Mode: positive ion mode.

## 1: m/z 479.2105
Mz 91.054 Int 4.3 = C7H7+ / Mz 91.890 Int 6.9 / Mz 167.086 Int 7.5 = C13H11+ / Mz 182.097 Int 5.8 = C13H12N+ / Mz 210.092 Int 7.2 = C14H12NO+ / Mz 211.113 Int 17.0 = C15H15O+ / Mz 224.084 Int 8.9 = C12H15ClNO+ / Mz 238.123 Int 100.0 = C16H16NO+ / Mz 239.126 Int 13.3 / Mz 268.133 Int 86.1 = C17H18NO2+ / Mz 269.137 Int 11.8 / Mz 432.174 Int 4.1 = C27H27ClNO2+ / Mz 449.199 Int 12.7 = C27H30ClN2O2+ / Mz 479.211 Int 11.8 = C28H32ClN2O3+ precursor
C28H32ClN2O3+; most likely C28H31ClN2O3 as [M+H]+. No structure assigned. Likely class: Benzene and substituted derivatives. Estimated probability 0.98. Retention 217 s.

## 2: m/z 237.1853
Mz 69.070 Int 9.9 = C5H9+ / Mz 81.070 Int 28.0 = C6H9+ / Mz 89.060 Int 13.2 / Mz 95.086 Int 100.0 = C7H11+ / Mz 97.101 Int 9.6 = C7H13+ / Mz 107.086 Int 14.7 = C8H11+ / Mz 109.101 Int 43.9 = C8H13+ / Mz 111.117 Int 9.1 = C8H15+ / Mz 121.101 Int 26.6 = C9H13+ / Mz 123.117 Int 22.7 = C9H15+ / Mz 137.133 Int 12.2 = C10H17+ / Mz 139.112 Int 10.8 = C9H15O+ / Mz 177.164 Int 10.1 = C13H21+ / Mz 237.185 Int 39.2 = C15H25O2+ precursor
C15H25O2+; most likely C15H24O2 as [M+H]+. No structure assigned. Estimated probability 0.86. Retention 190 s.

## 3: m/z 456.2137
Mz 55.055 Int 11.1 = C4H7+ / Mz 83.086 Int 17.2 = C6H11+ / Mz 108.081 Int 18.5 = C7H10N+ / Mz 126.092 Int 24.2 = C7H12NO+ / Mz 150.092 Int 17.5 = C9H12NO+ / Mz 168.102 Int 56.8 = C9H14NO2+ / Mz 285.124 Int 20.8 = C16H17N2O3+ / Mz 300.111 Int 9.3 = C16H16N2O4+• / Mz 313.118 Int 70.6 = C17H17N2O4+ / Mz 314.121 Int 12.3 / Mz 331.129 Int 53.0 = C17H19N2O5+ / Mz 332.133 Int 15.8 / Mz 438.203 Int 22.5 = C24H28N3O5+ / Mz 456.213 Int 100.0 = C24H30N3O6+ precursor
C24H30N3O6+; most likely C24H29N3O6 as [M+H]+. No structure assigned. Estimated probability 0.88. Retention 193 s.

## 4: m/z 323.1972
Mz 91.889 Int 7.6 / Mz 95.086 Int 4.2 = C7H11+ / Mz 108.081 Int 60.7 = C7H10N+ / Mz 124.076 Int 6.3 = C7H10NO+ / Mz 138.092 Int 9.9 = C8H12NO+ / Mz 156.102 Int 7.8 = C8H14NO2+ / Mz 166.087 Int 18.6 = C9H12NO2+ / Mz 168.102 Int 100.0 = C9H14NO2+ / Mz 169.106 Int 11.0 / Mz 180.102 Int 72.2 = C10H14NO2+ / Mz 181.106 Int 9.2 / Mz 245.164 Int 11.5 = C15H21N2O+ / Mz 287.201 Int 8.7 / Mz 305.187 Int 15.0 = C17H25N2O3+
Best ion formula, uncertain: C17H27N2O4+. Estimated probability 0.64. Retention 184 s.

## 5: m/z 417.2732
Mz 90.977 Int 8.0 / Mz 91.890 Int 11.0 / Mz 97.065 Int 8.6 = C6H9O+ / Mz 101.060 Int 7.7 = C5H9O2+ / Mz 111.044 Int 15.9 = C6H7O2+ / Mz 123.056 Int 20.4 = C6H7N2O+ / Mz 129.055 Int 23.0 = C6H9O3+ / Mz 147.066 Int 15.6 = C6H11O4+ / Mz 183.102 Int 9.1 = C10H15O3+ / Mz 201.113 Int 26.5 = C10H17O4+ / Mz 214.125 Int 5.3 / Mz 272.100 Int 5.3 / Mz 401.218 Int 10.3 / Mz 417.273 Int 100.0 = C22H38N2NaO4+ precursor
The ion is C22H38N2NaO4+. Another ion of the same compound would help confirm this. Estimated probability 0.97. Retention 229 s.

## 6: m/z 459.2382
Mz 67.055 Int 12.2 = C5H7+ / Mz 81.034 Int 10.9 = C5H5O+ / Mz 95.049 Int 100.0 = C6H7O+ / Mz 119.086 Int 8.6 = C9H11+ / Mz 157.101 Int 8.9 = C12H13+ / Mz 185.097 Int 9.3 = C13H13O+ / Mz 305.175 Int 8.3 = C18H25O4+ / Mz 321.185 Int 9.2 = C22H25O2+ / Mz 339.196 Int 13.3 = C22H27O3+ / Mz 363.196 Int 11.6 = C24H27O3+ / Mz 381.206 Int 27.3 = C24H29O4+ / Mz 399.217 Int 38.2 = C24H31O5+ / Mz 400.220 Int 12.6 / Mz 459.238 Int 14.9 = C26H35O7+ precursor
The ion is C26H35O7+. Estimated probability 1.00. Retention 227 s.

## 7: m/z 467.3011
Mz 81.070 Int 36.0 = C6H9+ / Mz 95.086 Int 34.4 = C7H11+ / Mz 113.096 Int 100.0 = C7H13O+ / Mz 123.117 Int 35.6 = C9H15+ / Mz 145.102 Int 40.3 = C11H13+ / Mz 159.117 Int 38.1 = C12H15+ / Mz 161.133 Int 43.8 = C12H17+ / Mz 171.117 Int 46.5 = C13H15+ / Mz 173.133 Int 36.3 = C13H17+ / Mz 187.149 Int 78.1 = C14H19+ / Mz 233.154 Int 35.5 = C15H21O2+ / Mz 301.253 Int 54.9 = C21H33O+ / Mz 313.217 Int 36.2 / Mz 361.274 Int 52.3 = C23H37O3+
The ion is C26H43O7+. Estimated probability 0.92. Retention 210 s.

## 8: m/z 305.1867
Mz 90.977 Int 9.7 / Mz 95.086 Int 6.2 = C7H11+ / Mz 108.081 Int 4.4 = C7H10N+ / Mz 124.076 Int 7.7 = C7H10NO+ / Mz 138.092 Int 13.5 = C8H12NO+ / Mz 166.087 Int 24.0 = C9H12NO2+ / Mz 180.102 Int 100.0 = C10H14NO2+ / Mz 181.106 Int 10.5 / Mz 245.165 Int 14.5 = C15H21N2O+ / Mz 305.186 Int 12.3 = C17H25N2O3+ precursor
The ion is C17H25N2O3+. Estimated probability 0.98. Retention 183 s.

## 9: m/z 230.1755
Mz 81.070 Int 7.7 = C6H9+ / Mz 83.086 Int 9.2 = C6H11+ / Mz 91.889 Int 10.5 / Mz 97.065 Int 6.9 = C6H9O+ / Mz 111.081 Int 8.3 = C7H11O+ / Mz 149.133 Int 22.6 = C11H17+ / Mz 166.159 Int 30.3 = C11H20N+ / Mz 167.143 Int 11.6 = C11H19O+ / Mz 177.128 Int 8.9 = C12H17O+ / Mz 184.170 Int 11.8 = C11H22NO+ / Mz 194.155 Int 9.5 = C12H20NO+ / Mz 195.139 Int 10.6 = C12H19O2+ / Mz 212.165 Int 100.0 = C12H22NO2+ / Mz 213.168 Int 11.5
C12H24NO3+; most likely C12H23NO3 as [M+H]+. No structure assigned. Likely class: Fatty Acyls. Estimated probability 0.96. Retention 213 s.
Possible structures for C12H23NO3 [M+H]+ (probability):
21% 12-amino-12-oxododecanoic acid, NC(=O)CCCCCCCCCCC(=O)O (in silico)
79% none of these

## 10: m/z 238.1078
Mz 57.070 Int 15.0 / Mz 85.065 Int 11.9 / Mz 89.060 Int 20.3 / Mz 110.060 Int 4.7 / Mz 133.087 Int 5.0 / Mz 136.040 Int 65.3 = C7H6NO2+ / Mz 137.043 Int 4.8 / Mz 146.061 Int 7.0 / Mz 147.068 Int 4.4 / Mz 154.050 Int 9.6 = C7H8NO3+ / Mz 194.118 Int 5.5 = C11H16NO2+ / Mz 220.097 Int 54.9 = C12H14NO3+ / Mz 221.100 Int 5.9 / Mz 238.108 Int 100.0 = C12H16NO4+ precursor
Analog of N-Acetyl Mesalazine (CC(=O)Nc1ccc(O)c(C(=O)O)c1); mass difference +42.0470, +C3H6. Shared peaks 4, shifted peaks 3. Likely C12H15NO4, observed as [M+H]+. Treat the relationship as a lead only. Retention 205 s.

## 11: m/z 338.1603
Mz 81.070 Int 8.5 = C6H9+ / Mz 121.102 Int 5.4 = C9H13+ / Mz 126.053 Int 4.1 / Mz 136.040 Int 17.4 = C7H6NO2+ / Mz 139.112 Int 4.8 = C9H15O+ / Mz 154.050 Int 8.2 = C7H8NO3+ / Mz 234.183 Int 5.1 / Mz 256.133 Int 4.8 = C16H18NO2+ / Mz 274.144 Int 6.4 = C16H20NO3+ / Mz 284.128 Int 8.7 = C17H18NO3+ / Mz 302.139 Int 19.0 = C17H20NO4+ / Mz 320.149 Int 100.0 = C17H22NO5+ / Mz 321.153 Int 20.1
C17H24NO6+; most likely C17H23NO6 as [M+H]+. No structure assigned. Likely class: Benzene and substituted derivatives. Estimated probability 1.00. Retention 223 s.
Possible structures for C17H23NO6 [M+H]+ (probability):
25% O=C(O)CCCCCCCCC(=O)Nc1ccc(O)c(C(=O)O)c1 (in silico)
75% none of these

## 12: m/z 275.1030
Mz 122.060 Int 2.9 = C7H8NO+ / Mz 201.103 Int 1.6 = C12H13N2O+ / Mz 229.097 Int 5.7 = C13H13N2O2+ / Mz 257.092 Int 36.3 = C14H13N2O3+ / Mz 258.096 Int 6.2 / Mz 275.103 Int 100.0 = C14H15N2O4+ precursor
C14H15N2O4+; most likely C14H14N2O4 as [M+H]+. No structure assigned. Likely class: Pyridines and derivatives. Estimated probability 0.95. Retention 214 s.

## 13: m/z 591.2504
Mz 108.044 Int 10.2 = C6H6NO+ / Mz 265.090 Int 10.8 = C17H12FNO+• / Mz 266.098 Int 56.5 / Mz 267.101 Int 8.2 / Mz 292.113 Int 29.0 / Mz 308.145 Int 35.8 / Mz 310.160 Int 6.1 / Mz 378.151 Int 5.9 = C23H21FNO3+ / Mz 389.032 Int 6.2 / Mz 396.160 Int 11.0 / Mz 456.218 Int 100.0 / Mz 457.222 Int 26.9 / Mz 458.226 Int 7.9 / Mz 482.197 Int 8.6
C33H36FN2O7+; most likely C33H35FN2O7 as [M+H]+. No structure assigned. Likely class: Pyrroles. Estimated probability 0.95. Retention 221 s.

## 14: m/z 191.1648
Mz 57.070 Int 19.0 = C4H9+ / Mz 59.050 Int 100.0 = C3H7O+ / Mz 119.049 Int 13.5 / Mz 128.020 Int 26.6
C10H23O3+; most likely C10H22O3 as [M+H]+. No structure assigned. Likely class: Organooxygen compounds. Estimated probability 0.91. Retention 218 s.
Possible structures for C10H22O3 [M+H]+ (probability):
27% 1-(1-butoxypropan-2-yloxy)propan-2-ol, CCCCOCC(C)OCC(C)O
5% 2-(2-butoxypropoxy)propan-1-ol, CCCCOC(C)COC(C)CO
3% 3-(3-butoxypropoxy)propan-1-ol, CCCCOCCCOCCCO (in silico)
3% 1-(2-butoxypropoxy)propan-2-ol, CCCCOC(C)COCC(C)O
62% none of these

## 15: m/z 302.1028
Mz 107.049 Int 100.0 = C7H7O+ / Mz 108.053 Int 8.0 / Mz 136.040 Int 34.4 = C7H6NO2+ / Mz 154.050 Int 15.7 = C7H8NO3+ / Mz 284.092 Int 17.6 = C16H14NO4+ / Mz 302.103 Int 33.4 = C16H16NO5+ precursor
C16H16NO5+; most likely C16H15NO5 as [M+H]+. No structure assigned. Likely class: Benzene and substituted derivatives. Estimated probability 0.97. Retention 190 s.

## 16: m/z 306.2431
Mz 57.070 Int 1.2 = C4H9+ / Mz 69.070 Int 1.9 = C5H9+ / Mz 80.050 Int 23.5 = C5H6N+ / Mz 81.053 Int 1.2 / Mz 83.086 Int 1.6 = C6H11+ / Mz 180.102 Int 2.1 = C10H14NO2+ / Mz 181.105 Int 1.0 / Mz 306.243 Int 100.0 = C19H32NO2+ precursor
The ion is C19H32NO2+. Estimated probability 1.00. Retention 226 s.

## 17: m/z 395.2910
Mz 70.066 Int 100.0 = C4H8N+ / Mz 81.070 Int 8.5 = C6H9+ / Mz 87.092 Int 46.9 = C4H11N2+ / Mz 88.076 Int 10.9 = C4H10NO+ / Mz 91.889 Int 12.0 / Mz 155.071 Int 25.5 = C8H11O3+ / Mz 226.123 Int 10.9 / Mz 245.191 Int 11.7 = C17H25O+ / Mz 330.244 Int 15.1 = C21H32NO2+ / Mz 359.269 Int 32.7 = C22H35N2O2+ / Mz 360.274 Int 9.6 / Mz 377.280 Int 42.1 = C22H37N2O3+ / Mz 378.284 Int 14.7 / Mz 395.290 Int 23.0 = C22H39N2O4+ precursor
The ion is C22H39N2O4+. Estimated probability 0.99. Retention 229 s.

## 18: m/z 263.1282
Mz 161.060 Int 18.3 = C10H9O2+ / Mz 203.071 Int 4.7 = C12H11O3+ / Mz 203.107 Int 100.0 = C13H15O2+ / Mz 204.111 Int 12.7 / Mz 245.118 Int 4.2 = C15H17O3+ / Mz 263.128 Int 4.4 = C15H19O4+ precursor
The ion is C15H19O4+. Estimated probability 1.00. Retention 199 s.

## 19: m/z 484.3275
Mz 85.065 Int 27.9 = C5H9O+ / Mz 113.096 Int 100.0 = C7H13O+ / Mz 123.117 Int 28.9 = C9H15+ / Mz 161.132 Int 33.3 = C12H17+ / Mz 171.117 Int 29.5 = C13H15+ / Mz 187.149 Int 55.4 = C14H19+ / Mz 233.154 Int 26.8 = C15H21O2+ / Mz 243.138 Int 29.7 = C16H19O2+ / Mz 301.253 Int 52.0 = C21H33O+ / Mz 313.217 Int 29.2 / Mz 355.227 Int 29.3 = C23H31O3+ / Mz 361.274 Int 68.5 = C23H37O3+ / Mz 373.237 Int 40.3 = C23H33O4+ / Mz 431.280 Int 30.9 = C26H39O5+
Best ion formula, uncertain: C26H46NO7+. Estimated probability 0.77. Retention 210 s.

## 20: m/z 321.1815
Mz 55.055 Int 11.2 = C4H7+ / Mz 83.086 Int 19.4 = C6H11+ / Mz 108.081 Int 54.6 = C7H10N+ / Mz 126.092 Int 46.9 = C7H12NO+ / Mz 136.076 Int 16.3 = C8H10NO+ / Mz 150.092 Int 73.5 = C9H12NO+ / Mz 151.095 Int 8.5 / Mz 168.102 Int 100.0 = C9H14NO2+ / Mz 169.105 Int 11.4 / Mz 178.087 Int 54.5 = C10H12NO2+ / Mz 196.097 Int 23.6 = C10H14NO3+ / Mz 275.176 Int 34.4 = C16H23N2O2+ / Mz 303.171 Int 28.9 = C17H23N2O3+ / Mz 321.181 Int 10.2 = C17H25N2O4+ precursor
The ion is C17H25N2O4+. Estimated probability 1.00. Retention 198 s.

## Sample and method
Source: Homo sapiens
Instrument: Q Exactive
Study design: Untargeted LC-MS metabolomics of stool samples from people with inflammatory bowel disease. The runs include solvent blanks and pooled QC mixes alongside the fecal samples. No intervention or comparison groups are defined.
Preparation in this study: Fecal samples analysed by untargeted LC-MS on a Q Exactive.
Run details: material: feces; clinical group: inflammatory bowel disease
Title: IBD Stool Samples Metabolomics
Tags: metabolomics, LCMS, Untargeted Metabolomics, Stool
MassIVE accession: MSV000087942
